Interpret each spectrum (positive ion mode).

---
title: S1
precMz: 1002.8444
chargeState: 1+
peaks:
- [321.253, 6]
- [339.284, 22]
- [365.305, 8, "C23H41O3+"]
- [601.521, 9, "C39H69O4+"]
- [627.533, 16, "C41H71O4+"]
- [629.546, 135, "C41H73O4+"]
- [651.542, 5]
- [655.564, 7, "C43H75O4+"]
- [677.546, 75, "C45H73O4+"]
- [679.565, 22, "C45H75O4+"]
- [681.581, 5]
- [703.563, 80, "C47H75O4+"]
- [705.577, 16, "C47H77O4+"]
- [731.594, 7, "C49H79O4+"]
- [985.818, 109, "C65H109O6+"]
- [1002.846, 1000, "C65H112NO6+ (precursor)"]
Assignment: [M+NH4]+ of TG 62:9, C65H108O6 (rule-based lipid annotation). Only the total of carbons and double bonds is known. Retention time: 10.5 min.

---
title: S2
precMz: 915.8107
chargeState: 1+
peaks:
- [59.063, 54]
- [591.523, 28, "C37H69NO4+•"]
- [592.528, 23, "C37H70NO4+"]
- [604.536, 19]
- [605.541, 33, "C38H71NO4+•"]
- [606.539, 24]
- [610.871, 27]
- [611.879, 93]
- [612.885, 71]
- [613.888, 22]
- [615.524, 26, "C39H69NO4+•"]
- [616.527, 21, "C39H70NO4+"]
- [632.630, 66, "C42H82NO2+"]
- [633.638, 139, "C46H81+"]
- [651.646, 18, "C46H83O+"]
- [897.880, 96]
- [898.785, 30, "C57H104NO6+"]
- [915.813, 1000, "C57H107N2O6+ (precursor)"]
Assignment: Ion formula C57H107N2O6+; adduct and structure open. Another ion of the same compound would help confirm this. Retention time: 10.4 min.

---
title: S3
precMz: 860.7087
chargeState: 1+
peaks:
- [339.289, 81, "C21H39O3+"]
- [535.471, 155, "C34H63O4+"]
- [547.470, 70, "C35H63O4+"]
- [549.487, 142, "C35H65O4+"]
- [561.485, 1000, "C36H65O4+"]
- [563.501, 539, "C36H67O4+"]
- [573.487, 110]
- [575.500, 811, "C37H67O4+"]
- [577.516, 53, "C37H69O4+"]
- [587.503, 142]
- [589.516, 844, "C38H69O4+"]
- [591.531, 53, "C38H71O4+"]
- [601.517, 340]
- [603.532, 504, "C39H71O4+"]
- [615.533, 92]
- [629.549, 67]
- [843.741, 257]
- [858.015, 48]
Assignment: Ion formula C51H99KNO6+; adduct and structure open. Another ion of the same compound would help confirm this. Retention time: 10.3 min.

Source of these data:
Sample origin: Homo sapiens
Sample: medium: delipidated serum DMEM; method: positive mode QTOF lipidomics; treatment: oleic acid 200 uM; strain: HuH-7 Lok; material: cultured hepatoma cells; time: 24 h; genotype: GCKR wild-type overexpression
Title: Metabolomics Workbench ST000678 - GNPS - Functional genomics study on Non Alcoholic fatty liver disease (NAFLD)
